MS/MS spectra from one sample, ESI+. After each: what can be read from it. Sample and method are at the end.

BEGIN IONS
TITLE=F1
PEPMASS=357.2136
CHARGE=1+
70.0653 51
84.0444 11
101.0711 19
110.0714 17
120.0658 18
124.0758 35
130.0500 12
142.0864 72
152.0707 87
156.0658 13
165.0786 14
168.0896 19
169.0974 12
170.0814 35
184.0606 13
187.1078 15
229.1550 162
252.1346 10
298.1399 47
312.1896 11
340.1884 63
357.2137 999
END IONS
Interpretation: Tentative composition C16H29N4O5+. Likely class: Carboxylic acids and derivatives. Eluted at 8.2 min. CE 30.
Peak assignments: 357.2137 = C16H29N4O5+ (precursor); 298.1399 = C13H20N3O5+ (loss of C3H9N); 252.1346 = C12H18N3O3+; 229.1550 = C11H21N2O3+; 187.1078 = C8H15N2O3+; 184.0606 = C8H10NO4+; 170.0814 = C8H12NO3+; 169.0974 = C8H13N2O2+; 168.0896 = C8H12N2O2+•; 156.0658 = C7H10NO3+; 152.0707 = C8H10NO2+; 142.0864 = C7H12NO2+; 130.0500 = C5H8NO3+; 124.0758 = C7H10NO+; 120.0658 = C4H10NO3+; 110.0714 = C5H8N3+; 101.0711 = C4H9N2O+; 84.0444 = C4H6NO+; 70.0653 = C4H8N+

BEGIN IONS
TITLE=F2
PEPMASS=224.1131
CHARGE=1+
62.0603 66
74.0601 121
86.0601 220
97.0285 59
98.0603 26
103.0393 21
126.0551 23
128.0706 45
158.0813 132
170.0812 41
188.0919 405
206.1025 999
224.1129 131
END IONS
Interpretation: C8H18NO6+; most likely C8H17NO6 as [M+H]+. No structure assigned. Likely class: Organooxygen compounds. Eluted at 8.3 min. CE 30.
Chance of each structure for C8H17NO6 [M+H]+: O=CC(NCCO)C(O)C(O)C(O)CO (in silico): 0.12; 3-(2-hydroxyethylamino)-6-(hydroxymethyl)oxane-2,4,5-triol, OCCNC1C(O)OC(CO)C(O)C1O: 0.07; OCCNCC1OC(O)(CO)C(O)C1O: 0.04; other: 0.77
Peak assignments: 224.1129 = C8H18NO6+ (precursor); 206.1025 = C8H16NO5+ (loss of H2O); 188.0919 = C8H14NO4+ (loss of 2 H2O); 170.0812 = C8H12NO3+ (loss of 3 H2O); 158.0813 = C7H12NO3+ (loss of CH6O3); 128.0706 = C6H10NO2+ (loss of C2H8O4); 97.0285 = C5H5O2+; 86.0601 = C4H8NO+; 74.0601 = C3H8NO+; 62.0603 = C2H8NO+

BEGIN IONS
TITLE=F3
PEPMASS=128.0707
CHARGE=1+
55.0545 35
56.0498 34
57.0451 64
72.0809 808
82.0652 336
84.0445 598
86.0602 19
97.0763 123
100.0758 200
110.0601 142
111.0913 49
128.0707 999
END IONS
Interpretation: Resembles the [M+H-H2O]+ spectrum of 5-aminopentanoate (NCCCCC(=O)O, m/z 100.0757); the precursor differs by +CO. 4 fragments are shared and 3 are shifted. That gives C6H10NO2+. Treat the relationship as a lead only. Eluted at 8.4 min. CE 30.
Peak assignments: 128.0707 = C6H10NO2+ (precursor); 110.0601 = C6H8NO+ (loss of H2O); 100.0758 = C5H10NO+ (loss of CO); 86.0602 = C4H8NO+ (loss of C2H2O); 84.0445 = C4H6NO+ (loss of C2H4O); 82.0652 = C5H8N+ (loss of CH2O2); 72.0809 = C4H10N+ (loss of C2O2); 56.0498 = C3H6N+ (loss of C3H4O2); 55.0545 = C4H7+ (loss of C2H3NO2)

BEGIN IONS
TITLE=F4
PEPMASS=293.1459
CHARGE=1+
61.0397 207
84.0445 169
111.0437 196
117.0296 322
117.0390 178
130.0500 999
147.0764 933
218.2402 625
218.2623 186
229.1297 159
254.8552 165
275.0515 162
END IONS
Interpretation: Ion formula C10H21N4O6+; adduct and structure open. Likely class: Carboxylic acids and derivatives. Eluted at 8.5 min. CE 30.
Peak assignments: 229.1297 = C9H17N4O3+ (loss of CH2O2 + H2O); 147.0764 = C5H11N2O3+; 130.0500 = C5H8NO3+; 117.0296 = C3H5N2O3+; 111.0437 = C6H7O2+; 84.0445 = C4H6NO+

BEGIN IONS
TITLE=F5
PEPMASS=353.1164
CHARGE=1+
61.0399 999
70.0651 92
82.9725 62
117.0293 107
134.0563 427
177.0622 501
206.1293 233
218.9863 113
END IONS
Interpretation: Ion formula C8H17N8O8+; adduct and structure open. Likely class: Carboxylic acids and derivatives. Eluted at 8.6 min. CE 30.
Peak assignments: 177.0622 = C4H9N4O4+; 134.0563 = C3H8N3O3+; 117.0293 = C3H5N2O3+

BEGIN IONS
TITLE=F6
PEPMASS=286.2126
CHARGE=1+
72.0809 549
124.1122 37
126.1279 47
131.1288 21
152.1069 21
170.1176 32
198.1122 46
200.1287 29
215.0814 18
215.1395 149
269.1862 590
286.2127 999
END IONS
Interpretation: C14H28N3O3+; most likely C14H27N3O3 as [M+H]+. No structure assigned. Eluted at 8.6 min. CE 30.
Peak assignments: 286.2127 = C14H28N3O3+ (precursor); 269.1862 = C14H25N2O3+ (loss of NH3); 215.1395 = C10H19N2O3+ (loss of C4H9N); 200.1287 = C10H18NO3+ (loss of C4H10N2); 198.1122 = C10H16NO3+ (loss of C4H12N2); 170.1176 = C9H16NO2+; 126.1279 = C8H16N+; 124.1122 = C8H14N+; 72.0809 = C4H10N+

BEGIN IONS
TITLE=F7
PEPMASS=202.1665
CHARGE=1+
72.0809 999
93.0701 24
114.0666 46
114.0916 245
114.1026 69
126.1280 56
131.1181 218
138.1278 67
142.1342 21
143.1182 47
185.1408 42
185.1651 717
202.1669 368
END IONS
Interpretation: C8H20N5O+; most likely C8H19N5O as [M+H]+. No structure assigned. Likely class: Carboxylic acids and derivatives. Eluted at 8.7 min. CE 30.
Chance of each structure for C8H19N5O [M+H]+: N=C(N)NCCCCNC(=O)CCN (in silico): 0.10; N=C(N)NCCC(=O)NCCCCN (in silico): 0.06; other: 0.84
Peak assignments: 202.1669 = C8H20N5O+ (precursor); 185.1408 = C8H17N4O+ (loss of NH3); 143.1182 = C7H15N2O+ (loss of CH5N3); 131.1181 = C6H15N2O+ (loss of C2H5N3); 114.1026 = C5H12N3+ (loss of C3H8N2O); 114.0916 = C6H12NO+ (loss of C2H8N4); 114.0666 = C4H8N3O+ (loss of C4H12N2); 72.0809 = C4H10N+

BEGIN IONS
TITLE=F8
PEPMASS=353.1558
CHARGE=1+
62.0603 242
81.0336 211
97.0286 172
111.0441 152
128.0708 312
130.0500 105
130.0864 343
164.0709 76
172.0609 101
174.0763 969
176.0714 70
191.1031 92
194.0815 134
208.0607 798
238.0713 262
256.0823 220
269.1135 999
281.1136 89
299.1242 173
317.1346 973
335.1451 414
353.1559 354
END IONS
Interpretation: C13H25N2O9+; most likely C13H24N2O9 as [M+H]+. No structure assigned. Likely class: Carboxylic acids and derivatives. Eluted at 9.0 min. CE 30.
Peak assignments: 353.1559 = C13H25N2O9+ (precursor); 335.1451 = C13H23N2O8+ (loss of H2O); 317.1346 = C13H21N2O7+ (loss of 2 H2O); 299.1242 = C13H19N2O6+ (loss of 3 H2O); 281.1136 = C13H17N2O5+ (loss of H8O4); 269.1135 = C12H17N2O5+ (loss of CH8O4); 256.0823 = C11H14NO6+ (loss of C2H11NO3); 238.0713 = C11H12NO5+; 208.0607 = C10H10NO4+; 194.0815 = C10H12NO3+; 191.1031 = C7H15N2O4+; 176.0714 = C10H10NO2+; 174.0763 = C7H12NO4+; 172.0609 = C7H10NO4+; 164.0709 = C9H10NO2+; 130.0864 = C6H12NO2+; 130.0500 = C5H8NO3+; 128.0708 = C6H10NO2+; 111.0441 = C6H7O2+; 97.0286 = C5H5O2+; 81.0336 = C5H5O+; 62.0603 = C2H8NO+

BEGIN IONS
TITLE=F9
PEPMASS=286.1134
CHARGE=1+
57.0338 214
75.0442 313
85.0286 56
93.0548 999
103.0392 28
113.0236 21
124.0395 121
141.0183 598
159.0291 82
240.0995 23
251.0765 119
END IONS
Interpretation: C9H20NO9+; most likely C9H16O9 as [M+NH4]+. No structure assigned. Eluted at 9.0 min. CE 30.
Peak assignments: 251.0765 = C9H15O8+ (loss of H2O + NH3); 159.0291 = C6H7O5+; 141.0183 = C6H5O4+; 93.0548 = C3H9O3+; 85.0286 = C4H5O2+; 75.0442 = C3H7O2+; 57.0338 = C3H5O+

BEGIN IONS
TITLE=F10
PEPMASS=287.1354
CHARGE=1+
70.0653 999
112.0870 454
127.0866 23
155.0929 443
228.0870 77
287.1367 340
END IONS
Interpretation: Ion formula C11H19N4O5+; adduct and structure open. Likely class: Carboxylic acids and derivatives. Eluted at 9.0 min. CE 30.
Peak assignments: 287.1367 = C11H19N4O5+ (precursor); 228.0870 = C10H14NO5+ (loss of CH5N3); 155.0929 = C6H11N4O+; 112.0870 = C5H10N3+; 70.0653 = C4H8N+

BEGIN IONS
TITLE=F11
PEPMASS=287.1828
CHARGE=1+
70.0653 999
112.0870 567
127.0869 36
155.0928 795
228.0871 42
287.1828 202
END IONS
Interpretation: Level 4: C11H22N6O3 | [M+H]+. Eluted at 9.0 min. CE 30.
Peak assignments: 287.1828 = C11H23N6O3+ (precursor); 155.0928 = C6H11N4O+; 112.0870 = C5H10N3+; 70.0653 = C4H8N+

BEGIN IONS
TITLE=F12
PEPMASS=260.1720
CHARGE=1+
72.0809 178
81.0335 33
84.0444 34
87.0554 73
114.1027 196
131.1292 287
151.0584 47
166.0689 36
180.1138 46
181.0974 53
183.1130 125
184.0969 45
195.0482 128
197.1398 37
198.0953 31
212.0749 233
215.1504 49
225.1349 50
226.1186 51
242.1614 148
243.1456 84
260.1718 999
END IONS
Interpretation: C10H22N5O3+; most likely C10H21N5O3 as [M+H]+. No structure assigned. Likely class: Carboxylic acids and derivatives. Eluted at 9.2 min. CE 30.
Chance of each structure for C10H21N5O3 [M+H]+: N=C(N)NCCCCNC(=O)CCC(N)C(=O)O (in silico): 0.22; other: 0.78
Peak assignments: 260.1718 = C10H22N5O3+ (precursor); 243.1456 = C10H19N4O3+ (loss of NH3); 242.1614 = C10H20N5O2+ (loss of H2O); 225.1349 = C10H17N4O2+ (loss of H2O + NH3); 215.1504 = C9H19N4O2+ (loss of CH3NO); 197.1398 = C9H17N4O+ (loss of CH5NO2); 183.1130 = C9H15N2O2+ (loss of CH7N3O); 181.0974 = C9H13N2O2+ (loss of CH9N3O); 180.1138 = C9H14N3O+ (loss of CH8N2O2); 131.1292 = C5H15N4+; 114.1027 = C5H12N3+; 87.0554 = C3H7N2O+; 84.0444 = C4H6NO+; 81.0335 = C5H5O+; 72.0809 = C4H10N+

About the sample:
Organism: Arabidopsis thaliana
Instrument: Thermo Q Exactive HF hybrid Orbitrap
Method: HILIC amide, positive mode
Material: plant tissue
Data set: Arabidopsis Nit1 knockout metabolomics
Accession: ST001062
